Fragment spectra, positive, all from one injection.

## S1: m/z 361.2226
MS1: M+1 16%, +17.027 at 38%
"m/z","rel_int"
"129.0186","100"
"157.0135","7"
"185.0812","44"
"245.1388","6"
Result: Putatively Tributyl citrate (C18H32O7, [M+H]+): CCCCOC(=O)CC(O)(CC(=O)OCCCC)C(=O)OCCCC. Retention time: 19.0 min. CE 27.5.
Peak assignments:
- 129.0186: C5H5O4+
- 157.0135: C6H5O5+
- 185.0812: C9H13O4+ (loss of C9H20O3)

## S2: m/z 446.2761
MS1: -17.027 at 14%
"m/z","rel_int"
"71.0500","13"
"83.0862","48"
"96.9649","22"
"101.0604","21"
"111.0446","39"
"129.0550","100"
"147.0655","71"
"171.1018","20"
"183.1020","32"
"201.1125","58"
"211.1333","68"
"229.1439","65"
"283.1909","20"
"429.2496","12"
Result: Likely formula C22H36O8 ([M+NH4]+, ion C22H40NO8+). Retention time: 18.8 min. CE 27.5.
Candidates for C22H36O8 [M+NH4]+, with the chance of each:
- O=C1CCCCC(=O)OCCCCOC(=O)CCCCC(=O)OCCCCCCO1 (in silico) 0.09
- CC1(C)COC(=O)CCCCC(=O)OCC(C)(C)COC(=O)CCCCC(=O)OC1 0.04
- O=C1CCCCCCC(=O)OCCCCOC(=O)CCCCC(=O)OCCCCO1 (in silico) 0.03
- not listed 0.84
Peak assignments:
- 71.0500: C4H7O+
- 83.0862: C6H11+
- 101.0604: C5H9O2+
- 111.0446: C6H7O2+
- 129.0550: C6H9O3+
- 147.0655: C6H11O4+
- 171.1018: C9H15O3+
- 183.1020: C10H15O3+
- 201.1125: C10H17O4+
- 211.1333: C12H19O3+
- 229.1439: C12H21O4+
- 283.1909: C16H27O4+ (loss of C6H13NO4)
- 429.2496: C22H37O8+ (loss of NH3)

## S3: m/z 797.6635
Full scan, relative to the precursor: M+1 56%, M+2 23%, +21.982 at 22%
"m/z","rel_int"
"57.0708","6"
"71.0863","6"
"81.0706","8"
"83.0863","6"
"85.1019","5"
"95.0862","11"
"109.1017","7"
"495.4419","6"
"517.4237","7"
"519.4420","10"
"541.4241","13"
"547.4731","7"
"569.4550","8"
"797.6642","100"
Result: Likely formula C49H90O6 ([M+Na]+, ion C49H90NaO6+). Retention time: 18.8 min. CE 27.5.
Peak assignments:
- 57.0708: C4H9+
- 71.0863: C5H11+
- 81.0706: C6H9+
- 83.0863: C6H11+
- 85.1019: C6H13+
- 95.0862: C7H11+
- 109.1017: C8H13+
- 517.4237: C31H58NaO4+
- 541.4241: C33H58NaO4+
- 569.4550: C35H62NaO4+
- 797.6642: precursor

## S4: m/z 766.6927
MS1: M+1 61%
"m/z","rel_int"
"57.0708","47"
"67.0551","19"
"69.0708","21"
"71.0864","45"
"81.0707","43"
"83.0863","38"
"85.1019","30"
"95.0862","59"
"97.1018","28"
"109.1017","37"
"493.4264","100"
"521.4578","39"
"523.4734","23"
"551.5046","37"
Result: Lipid: TG 44:1 (C47H88O6, [M+NH4]+). Sum composition; the individual chains are not resolved. Retention time: 18.9 min. CE 27.5.
Peak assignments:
- 57.0708: C4H9+
- 67.0551: C5H7+
- 69.0708: C5H9+
- 71.0864: C5H11+
- 81.0707: C6H9+
- 83.0863: C6H11+
- 85.1019: C6H13+
- 95.0862: C7H11+
- 97.1018: C7H13+
- 109.1017: C8H13+
- 493.4264: C31H57O4+
- 521.4578: C33H61O4+
- 523.4734: C33H63O4+
- 551.5046: C35H67O4+

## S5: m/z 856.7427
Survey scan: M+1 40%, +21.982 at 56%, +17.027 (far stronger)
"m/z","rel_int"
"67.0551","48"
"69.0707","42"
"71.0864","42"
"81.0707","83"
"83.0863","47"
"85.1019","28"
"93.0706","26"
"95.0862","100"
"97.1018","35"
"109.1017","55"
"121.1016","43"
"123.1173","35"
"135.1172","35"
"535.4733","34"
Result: Level 3: TG 51:5 | C54H94O6 | [M+NH4]+. Sum composition; the individual chains are not resolved. Retention time: 18.9 min. CE 27.5.
Peak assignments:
- 67.0551: C5H7+
- 69.0707: C5H9+
- 71.0864: C5H11+
- 81.0707: C6H9+
- 83.0863: C6H11+
- 85.1019: C6H13+
- 93.0706: C7H9+
- 95.0862: C7H11+
- 97.1018: C7H13+
- 109.1017: C8H13+
- 535.4733: C34H63O4+

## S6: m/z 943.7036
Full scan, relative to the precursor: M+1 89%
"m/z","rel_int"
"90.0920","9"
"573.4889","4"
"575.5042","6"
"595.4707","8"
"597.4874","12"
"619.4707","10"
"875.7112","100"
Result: No confident match or formula. Retention time: 18.9 min. CE 27.5.

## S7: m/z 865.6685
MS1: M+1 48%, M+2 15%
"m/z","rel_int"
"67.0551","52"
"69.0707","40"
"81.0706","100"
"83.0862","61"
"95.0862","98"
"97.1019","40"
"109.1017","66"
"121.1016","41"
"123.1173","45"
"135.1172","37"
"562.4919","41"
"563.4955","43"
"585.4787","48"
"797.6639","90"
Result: Tentative composition C53H94KO6+. Retention time: 18.9 min. CE 27.5.
Peak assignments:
- 67.0551: C5H7+
- 69.0707: C5H9+
- 81.0706: C6H9+
- 83.0862: C6H11+
- 95.0862: C7H11+
- 97.1019: C7H13+
- 109.1017: C8H13+
- 562.4919: C38H67K+•

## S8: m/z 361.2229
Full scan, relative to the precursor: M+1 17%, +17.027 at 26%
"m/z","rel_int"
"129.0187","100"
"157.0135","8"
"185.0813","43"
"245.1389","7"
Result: Putatively Tributyl citrate (C18H32O7, [M+H]+): CCCCOC(=O)CC(O)(CC(=O)OCCCC)C(=O)OCCCC. Retention time: 18.8 min. CE 27.5.
Peak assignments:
- 129.0187: C5H5O4+
- 157.0135: C6H5O5+
- 185.0813: C9H13O4+ (loss of C9H20O3)

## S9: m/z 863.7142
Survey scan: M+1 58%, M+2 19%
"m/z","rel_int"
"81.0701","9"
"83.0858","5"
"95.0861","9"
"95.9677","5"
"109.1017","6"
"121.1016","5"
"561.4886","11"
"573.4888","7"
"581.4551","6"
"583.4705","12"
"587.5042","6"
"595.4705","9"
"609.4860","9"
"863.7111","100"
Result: Likely formula C54H96O6 ([M+Na]+, ion C54H96NaO6+). Retention time: 19.0 min. CE 27.5.
Peak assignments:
- 81.0701: C6H9+
- 83.0858: C6H11+
- 95.0861: C7H11+
- 109.1017: C8H13+
- 581.4551: C36H62NaO4+
- 583.4705: C36H64NaO4+
- 595.4705: C37H64NaO4+
- 863.7111: precursor

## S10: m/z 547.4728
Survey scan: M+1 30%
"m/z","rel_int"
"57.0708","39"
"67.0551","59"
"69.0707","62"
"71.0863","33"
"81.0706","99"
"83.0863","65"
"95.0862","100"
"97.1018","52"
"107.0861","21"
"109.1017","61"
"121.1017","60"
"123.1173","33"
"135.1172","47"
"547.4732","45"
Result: The ion is C35H63O4+. Retention time: 18.9 min. CE 27.5.
Peak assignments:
- 57.0708: C4H9+
- 67.0551: C5H7+
- 69.0707: C5H9+
- 71.0863: C5H11+
- 81.0706: C6H9+
- 83.0863: C6H11+
- 95.0862: C7H11+
- 97.1018: C7H13+
- 107.0861: C8H11+
- 109.1017: C8H13+
- 547.4732: precursor

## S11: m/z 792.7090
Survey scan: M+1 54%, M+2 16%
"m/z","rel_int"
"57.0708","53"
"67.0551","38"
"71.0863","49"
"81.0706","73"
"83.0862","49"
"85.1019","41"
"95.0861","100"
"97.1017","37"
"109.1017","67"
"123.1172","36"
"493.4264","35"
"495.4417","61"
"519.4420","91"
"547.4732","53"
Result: Lipid: TG 46:2 (C49H90O6, [M+NH4]+). Retention time: 18.9 min. CE 27.5.
Peak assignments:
- 57.0708: C4H9+
- 67.0551: C5H7+
- 71.0863: C5H11+
- 81.0706: C6H9+
- 83.0862: C6H11+
- 85.1019: C6H13+
- 95.0861: C7H11+
- 97.1017: C7H13+
- 109.1017: C8H13+
- 493.4264: C31H57O4+
- 495.4417: C31H59O4+
- 519.4420: C33H59O4+
- 547.4732: C35H63O4+

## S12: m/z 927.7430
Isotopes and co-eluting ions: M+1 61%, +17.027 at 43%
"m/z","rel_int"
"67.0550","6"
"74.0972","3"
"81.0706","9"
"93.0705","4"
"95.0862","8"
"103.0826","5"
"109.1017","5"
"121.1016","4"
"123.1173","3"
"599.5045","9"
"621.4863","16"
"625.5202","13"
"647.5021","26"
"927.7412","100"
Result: Tentative composition C59H100NaO6+. Retention time: 18.8 min. CE 27.5.
Peak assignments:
- 67.0550: C5H7+
- 81.0706: C6H9+
- 93.0705: C7H9+
- 95.0862: C7H11+
- 109.1017: C8H13+
- 621.4863: C39H66NaO4+
- 647.5021: C41H68NaO4+
- 927.7412: precursor

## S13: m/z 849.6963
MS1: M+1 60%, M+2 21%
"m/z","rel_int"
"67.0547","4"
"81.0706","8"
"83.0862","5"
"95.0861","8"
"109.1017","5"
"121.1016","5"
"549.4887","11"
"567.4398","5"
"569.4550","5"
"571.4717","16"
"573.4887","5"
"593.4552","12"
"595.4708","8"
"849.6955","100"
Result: Tentative composition C53H94NaO6+. Retention time: 19.0 min. CE 27.5.
Peak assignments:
- 67.0547: C5H7+
- 81.0706: C6H9+
- 83.0862: C6H11+
- 95.0861: C7H11+
- 109.1017: C8H13+
- 567.4398: C35H60NaO4+
- 569.4550: C35H62NaO4+
- 571.4717: C35H64NaO4+
- 593.4552: C37H62NaO4+
- 595.4708: C37H64NaO4+
- 849.6955: precursor

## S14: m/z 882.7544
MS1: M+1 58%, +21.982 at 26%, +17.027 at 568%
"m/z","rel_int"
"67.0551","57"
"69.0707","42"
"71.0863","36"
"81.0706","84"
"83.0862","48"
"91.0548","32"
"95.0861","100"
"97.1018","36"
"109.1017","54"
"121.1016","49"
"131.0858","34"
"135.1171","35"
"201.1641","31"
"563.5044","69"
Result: Level 3: TG 53:6 | C56H96O6 | [M+NH4]+. Retention time: 19.0 min. CE 27.5.
Peak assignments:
- 67.0551: C5H7+
- 69.0707: C5H9+
- 71.0863: C5H11+
- 81.0706: C6H9+
- 83.0862: C6H11+
- 91.0548: C7H7+
- 95.0861: C7H11+
- 97.1018: C7H13+
- 109.1017: C8H13+
- 131.0858: C10H11+
- 201.1641: C15H21+
- 563.5044: C36H67O4+

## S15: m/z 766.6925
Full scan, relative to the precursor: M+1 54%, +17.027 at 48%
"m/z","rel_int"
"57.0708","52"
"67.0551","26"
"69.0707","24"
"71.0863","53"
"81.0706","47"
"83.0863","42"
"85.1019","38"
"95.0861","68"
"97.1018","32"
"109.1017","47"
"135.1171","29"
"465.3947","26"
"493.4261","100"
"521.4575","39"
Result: Level 3: TG 44:1 | C47H88O6 | [M+NH4]+. Sum composition; the individual chains are not resolved. Retention time: 19.0 min. CE 27.5.
Peak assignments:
- 57.0708: C4H9+
- 67.0551: C5H7+
- 69.0707: C5H9+
- 71.0863: C5H11+
- 81.0706: C6H9+
- 83.0863: C6H11+
- 85.1019: C6H13+
- 95.0861: C7H11+
- 97.1018: C7H13+
- 109.1017: C8H13+
- 465.3947: C29H53O4+
- 493.4261: C31H57O4+
- 521.4575: C33H61O4+

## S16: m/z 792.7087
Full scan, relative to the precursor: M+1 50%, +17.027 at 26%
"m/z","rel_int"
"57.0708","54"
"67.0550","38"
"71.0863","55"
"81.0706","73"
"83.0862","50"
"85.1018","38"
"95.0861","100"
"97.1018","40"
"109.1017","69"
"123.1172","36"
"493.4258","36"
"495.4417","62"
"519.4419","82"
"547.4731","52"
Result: Lipid: TG 46:2 (C49H90O6, [M+NH4]+). Retention time: 19.0 min. CE 27.5.
Peak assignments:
- 57.0708: C4H9+
- 67.0550: C5H7+
- 71.0863: C5H11+
- 81.0706: C6H9+
- 83.0862: C6H11+
- 85.1018: C6H13+
- 95.0861: C7H11+
- 97.1018: C7H13+
- 109.1017: C8H13+
- 493.4258: C31H57O4+
- 495.4417: C31H59O4+
- 519.4419: C33H59O4+
- 547.4731: C35H63O4+

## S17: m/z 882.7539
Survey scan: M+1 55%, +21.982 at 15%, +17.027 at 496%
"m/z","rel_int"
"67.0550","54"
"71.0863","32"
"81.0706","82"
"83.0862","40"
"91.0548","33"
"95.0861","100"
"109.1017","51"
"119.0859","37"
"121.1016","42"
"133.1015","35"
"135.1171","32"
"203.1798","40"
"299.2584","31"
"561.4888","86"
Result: Lipid: TG 53:6 (C56H96O6, [M+NH4]+). Retention time: 18.9 min. CE 27.5.
Peak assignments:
- 67.0550: C5H7+
- 71.0863: C5H11+
- 81.0706: C6H9+
- 83.0862: C6H11+
- 91.0548: C7H7+
- 95.0861: C7H11+
- 109.1017: C8H13+
- 119.0859: C9H11+
- 133.1015: C10H13+
- 203.1798: C15H23+
- 561.4888: C36H65O4+

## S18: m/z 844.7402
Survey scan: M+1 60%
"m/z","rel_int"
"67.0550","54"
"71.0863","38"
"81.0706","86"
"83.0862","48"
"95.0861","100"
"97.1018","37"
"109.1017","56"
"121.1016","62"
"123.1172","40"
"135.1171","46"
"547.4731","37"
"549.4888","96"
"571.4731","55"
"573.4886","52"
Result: triacylglycerol; TG 50:4; C53H94O6; [M+NH4]+. Retention time: 19.0 min. CE 27.5.
Peak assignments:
- 67.0550: C5H7+
- 71.0863: C5H11+
- 81.0706: C6H9+
- 83.0862: C6H11+
- 95.0861: C7H11+
- 97.1018: C7H13+
- 109.1017: C8H13+
- 547.4731: C35H63O4+
- 549.4888: C35H65O4+
- 571.4731: C37H63O4+
- 573.4886: C37H65O4+

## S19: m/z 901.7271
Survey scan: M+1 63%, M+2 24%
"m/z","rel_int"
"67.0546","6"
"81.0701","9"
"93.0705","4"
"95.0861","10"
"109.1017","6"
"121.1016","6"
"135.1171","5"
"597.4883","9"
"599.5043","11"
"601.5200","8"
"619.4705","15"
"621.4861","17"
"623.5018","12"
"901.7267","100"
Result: Likely formula C57H98O6 ([M+Na]+, ion C57H98NaO6+). Class: Glycerolipids. Retention time: 18.9 min. CE 27.5.
Peak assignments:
- 67.0546: C5H7+
- 81.0701: C6H9+
- 93.0705: C7H9+
- 95.0861: C7H11+
- 109.1017: C8H13+
- 597.4883: C37H66NaO4+
- 619.4705: C39H64NaO4+
- 621.4861: C39H66NaO4+
- 623.5018: C39H68NaO4+
- 901.7267: precursor

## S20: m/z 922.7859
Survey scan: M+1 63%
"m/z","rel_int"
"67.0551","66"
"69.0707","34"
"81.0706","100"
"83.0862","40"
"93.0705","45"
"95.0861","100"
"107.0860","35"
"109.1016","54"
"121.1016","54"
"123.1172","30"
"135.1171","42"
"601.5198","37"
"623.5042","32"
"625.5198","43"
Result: Level 3: TG 56:7 | C59H100O6 | [M+NH4]+. Sum composition; the individual chains are not resolved. Retention time: 18.9 min. CE 27.5.
Peak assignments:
- 67.0551: C5H7+
- 69.0707: C5H9+
- 81.0706: C6H9+
- 83.0862: C6H11+
- 93.0705: C7H9+
- 95.0861: C7H11+
- 107.0860: C8H11+
- 109.1016: C8H13+
- 601.5198: C39H69O4+
- 623.5042: C41H67O4+
- 625.5198: C41H69O4+

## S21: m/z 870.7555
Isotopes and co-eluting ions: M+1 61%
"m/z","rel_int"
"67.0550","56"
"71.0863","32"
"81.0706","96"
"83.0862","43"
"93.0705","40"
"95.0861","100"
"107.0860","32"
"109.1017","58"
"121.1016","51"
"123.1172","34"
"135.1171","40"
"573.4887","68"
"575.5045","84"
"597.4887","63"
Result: Lipid: TG 52:5 (C55H96O6, [M+NH4]+). Retention time: 19.0 min. CE 27.5.
Peak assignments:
- 67.0550: C5H7+
- 71.0863: C5H11+
- 81.0706: C6H9+
- 83.0862: C6H11+
- 93.0705: C7H9+
- 95.0861: C7H11+
- 107.0860: C8H11+
- 109.1017: C8H13+
- 573.4887: C37H65O4+
- 575.5045: C37H67O4+
- 597.4887: C39H65O4+

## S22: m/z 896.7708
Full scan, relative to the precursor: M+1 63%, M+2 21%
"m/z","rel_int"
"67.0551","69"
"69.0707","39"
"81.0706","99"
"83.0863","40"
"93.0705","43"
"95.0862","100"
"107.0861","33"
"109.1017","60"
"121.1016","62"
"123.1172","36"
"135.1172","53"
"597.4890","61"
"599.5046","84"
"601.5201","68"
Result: triacylglycerol; TG 54:6; C57H98O6; [M+NH4]+. Sum composition; the individual chains are not resolved. Retention time: 18.9 min. CE 27.5.
Peak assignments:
- 67.0551: C5H7+
- 69.0707: C5H9+
- 81.0706: C6H9+
- 83.0863: C6H11+
- 93.0705: C7H9+
- 95.0862: C7H11+
- 107.0861: C8H11+
- 109.1017: C8H13+
- 597.4890: C39H65O4+
- 599.5046: C39H67O4+
- 601.5201: C39H69O4+

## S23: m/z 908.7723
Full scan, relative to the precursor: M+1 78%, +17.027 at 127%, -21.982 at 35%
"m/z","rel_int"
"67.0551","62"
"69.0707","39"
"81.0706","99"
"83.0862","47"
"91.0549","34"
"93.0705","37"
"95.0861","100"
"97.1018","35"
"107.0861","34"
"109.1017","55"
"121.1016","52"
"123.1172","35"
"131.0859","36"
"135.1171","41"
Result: Tentative composition C58H102NO6+. Retention time: 18.9 min. CE 27.5.
Peak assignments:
- 67.0551: C5H7+
- 69.0707: C5H9+
- 81.0706: C6H9+
- 83.0862: C6H11+
- 91.0549: C7H7+
- 93.0705: C7H9+
- 95.0861: C7H11+
- 97.1018: C7H13+
- 107.0861: C8H11+
- 109.1017: C8H13+
- 131.0859: C10H11+

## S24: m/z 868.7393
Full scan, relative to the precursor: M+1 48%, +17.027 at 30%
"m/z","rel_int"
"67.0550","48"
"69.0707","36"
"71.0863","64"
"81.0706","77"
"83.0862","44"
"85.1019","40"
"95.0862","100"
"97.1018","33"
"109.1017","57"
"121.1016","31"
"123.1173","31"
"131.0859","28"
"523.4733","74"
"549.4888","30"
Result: Lipid: TG 52:6 (C55H94O6, [M+NH4]+). Sum composition; the individual chains are not resolved. Retention time: 18.8 min. CE 27.5.
Peak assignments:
- 67.0550: C5H7+
- 69.0707: C5H9+
- 71.0863: C5H11+
- 81.0706: C6H9+
- 83.0862: C6H11+
- 85.1019: C6H13+
- 95.0862: C7H11+
- 97.1018: C7H13+
- 109.1017: C8H13+
- 131.0859: C10H11+
- 523.4733: C33H63O4+
- 549.4888: C35H65O4+

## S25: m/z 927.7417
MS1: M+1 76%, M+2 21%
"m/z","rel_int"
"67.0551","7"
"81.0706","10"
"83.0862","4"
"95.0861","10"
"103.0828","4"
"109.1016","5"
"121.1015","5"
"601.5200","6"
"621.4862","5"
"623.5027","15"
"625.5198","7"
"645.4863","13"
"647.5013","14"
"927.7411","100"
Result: Likely formula C59H100O6 ([M+Na]+, ion C59H100NaO6+). Retention time: 19.0 min. CE 27.5.
Peak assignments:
- 67.0551: C5H7+
- 81.0706: C6H9+
- 83.0862: C6H11+
- 95.0861: C7H11+
- 109.1016: C8H13+
- 621.4862: C39H66NaO4+
- 623.5027: C39H68NaO4+
- 645.4863: C41H66NaO4+
- 927.7411: precursor

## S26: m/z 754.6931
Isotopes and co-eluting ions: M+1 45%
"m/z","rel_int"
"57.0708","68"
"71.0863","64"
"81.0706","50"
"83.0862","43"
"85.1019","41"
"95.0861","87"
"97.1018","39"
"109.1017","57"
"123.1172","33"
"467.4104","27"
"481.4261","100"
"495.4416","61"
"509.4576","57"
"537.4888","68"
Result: Lipid: TG 43:0 (C46H88O6, [M+NH4]+). Retention time: 18.9 min. CE 27.5.
Peak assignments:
- 57.0708: C4H9+
- 71.0863: C5H11+
- 81.0706: C6H9+
- 83.0862: C6H11+
- 85.1019: C6H13+
- 95.0861: C7H11+
- 97.1018: C7H13+
- 109.1017: C8H13+
- 467.4104: C29H55O4+
- 481.4261: C30H57O4+
- 495.4416: C31H59O4+
- 509.4576: C32H61O4+
- 537.4888: C34H65O4+

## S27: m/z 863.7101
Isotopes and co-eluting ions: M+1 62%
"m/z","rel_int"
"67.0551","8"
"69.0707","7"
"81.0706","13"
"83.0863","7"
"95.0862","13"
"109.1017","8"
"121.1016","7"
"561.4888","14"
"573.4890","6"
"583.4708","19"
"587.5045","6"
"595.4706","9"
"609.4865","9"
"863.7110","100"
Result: Likely formula C54H96O6 ([M+Na]+, ion C54H96NaO6+). Retention time: 18.8 min. CE 27.5.
Peak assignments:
- 67.0551: C5H7+
- 69.0707: C5H9+
- 81.0706: C6H9+
- 83.0863: C6H11+
- 95.0862: C7H11+
- 109.1017: C8H13+
- 583.4708: C36H64NaO4+
- 595.4706: C37H64NaO4+
- 609.4865: C38H66NaO4+
- 863.7110: precursor

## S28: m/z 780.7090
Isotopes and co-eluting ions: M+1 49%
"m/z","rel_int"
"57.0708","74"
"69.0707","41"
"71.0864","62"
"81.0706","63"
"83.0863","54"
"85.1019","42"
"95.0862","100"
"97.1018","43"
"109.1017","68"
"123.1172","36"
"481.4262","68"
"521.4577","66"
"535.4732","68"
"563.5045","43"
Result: triacylglycerol; TG 45:1; C48H90O6; [M+NH4]+. Retention time: 18.9 min. CE 27.5.
Peak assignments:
- 57.0708: C4H9+
- 69.0707: C5H9+
- 71.0864: C5H11+
- 81.0706: C6H9+
- 83.0863: C6H11+
- 85.1019: C6H13+
- 95.0862: C7H11+
- 97.1018: C7H13+
- 109.1017: C8H13+
- 481.4262: C30H57O4+
- 521.4577: C33H61O4+
- 535.4732: C34H63O4+
- 563.5045: C36H67O4+

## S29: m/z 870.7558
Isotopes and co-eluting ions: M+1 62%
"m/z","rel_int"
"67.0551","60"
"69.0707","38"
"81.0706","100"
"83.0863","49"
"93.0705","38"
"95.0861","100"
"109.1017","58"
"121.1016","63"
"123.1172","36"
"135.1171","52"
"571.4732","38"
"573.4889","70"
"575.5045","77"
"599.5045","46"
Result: [M+NH4]+ of TG 52:5, C55H96O6 (rule-based lipid annotation). Only the total of carbons and double bonds is known. Retention time: 18.8 min. CE 27.5.
Peak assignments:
- 67.0551: C5H7+
- 69.0707: C5H9+
- 81.0706: C6H9+
- 83.0863: C6H11+
- 93.0705: C7H9+
- 95.0861: C7H11+
- 109.1017: C8H13+
- 571.4732: C37H63O4+
- 573.4889: C37H65O4+
- 575.5045: C37H67O4+
- 599.5045: C39H67O4+

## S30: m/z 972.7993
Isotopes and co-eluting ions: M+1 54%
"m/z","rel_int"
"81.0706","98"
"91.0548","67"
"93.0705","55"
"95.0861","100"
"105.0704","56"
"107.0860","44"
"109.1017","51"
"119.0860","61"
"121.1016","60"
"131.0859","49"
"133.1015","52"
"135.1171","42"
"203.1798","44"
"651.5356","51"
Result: Tentative composition C63H106NO6+. Retention time: 18.8 min. CE 27.5.
Peak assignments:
- 81.0706: C6H9+
- 91.0548: C7H7+
- 93.0705: C7H9+
- 95.0861: C7H11+
- 105.0704: C8H9+
- 107.0860: C8H11+
- 109.1017: C8H13+
- 119.0860: C9H11+
- 131.0859: C10H11+
- 133.1015: C10H13+
- 203.1798: C15H23+
- 651.5356: C43H71O4+

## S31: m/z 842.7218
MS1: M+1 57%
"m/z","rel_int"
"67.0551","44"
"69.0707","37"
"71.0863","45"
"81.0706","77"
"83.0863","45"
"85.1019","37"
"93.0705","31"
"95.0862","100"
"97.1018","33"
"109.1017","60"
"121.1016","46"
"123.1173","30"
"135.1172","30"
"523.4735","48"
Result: triacylglycerol; TG 50:5; C53H92O6; [M+NH4]+. Retention time: 18.8 min. CE 27.5.
Peak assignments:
- 67.0551: C5H7+
- 69.0707: C5H9+
- 71.0863: C5H11+
- 81.0706: C6H9+
- 83.0863: C6H11+
- 85.1019: C6H13+
- 93.0705: C7H9+
- 95.0862: C7H11+
- 97.1018: C7H13+
- 109.1017: C8H13+
- 523.4735: C33H63O4+

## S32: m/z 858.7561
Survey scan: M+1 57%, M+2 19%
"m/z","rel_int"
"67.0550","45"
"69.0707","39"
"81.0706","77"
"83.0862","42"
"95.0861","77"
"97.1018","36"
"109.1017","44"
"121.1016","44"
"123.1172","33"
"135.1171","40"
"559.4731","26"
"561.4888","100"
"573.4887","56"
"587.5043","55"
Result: Lipid: TG 51:4 (C54H96O6, [M+NH4]+). Sum composition; the individual chains are not resolved. Retention time: 18.9 min. CE 27.5.
Peak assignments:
- 67.0550: C5H7+
- 69.0707: C5H9+
- 81.0706: C6H9+
- 83.0862: C6H11+
- 95.0861: C7H11+
- 97.1018: C7H13+
- 109.1017: C8H13+
- 559.4731: C36H63O4+
- 561.4888: C36H65O4+
- 573.4887: C37H65O4+
- 587.5043: C38H67O4+

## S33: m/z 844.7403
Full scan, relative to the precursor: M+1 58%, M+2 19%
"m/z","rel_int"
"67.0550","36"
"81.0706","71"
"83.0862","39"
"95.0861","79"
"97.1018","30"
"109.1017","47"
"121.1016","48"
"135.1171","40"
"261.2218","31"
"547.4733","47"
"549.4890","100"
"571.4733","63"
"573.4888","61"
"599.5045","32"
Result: Level 3: TG 50:4 | C53H94O6 | [M+NH4]+. Retention time: 18.8 min. CE 27.5.
Peak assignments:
- 67.0550: C5H7+
- 81.0706: C6H9+
- 83.0862: C6H11+
- 95.0861: C7H11+
- 97.1018: C7H13+
- 109.1017: C8H13+
- 261.2218: C18H29O+
- 547.4733: C35H63O4+
- 549.4890: C35H65O4+
- 571.4733: C37H63O4+
- 573.4888: C37H65O4+
- 599.5045: C39H67O4+

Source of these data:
Organism or sample type: Homo sapiens
MS platform: Thermo Q Exactive Orbitrap
Clinical group: healthy
Extract: hexane phase (neutral lipids)
Material: adipose tissue
Run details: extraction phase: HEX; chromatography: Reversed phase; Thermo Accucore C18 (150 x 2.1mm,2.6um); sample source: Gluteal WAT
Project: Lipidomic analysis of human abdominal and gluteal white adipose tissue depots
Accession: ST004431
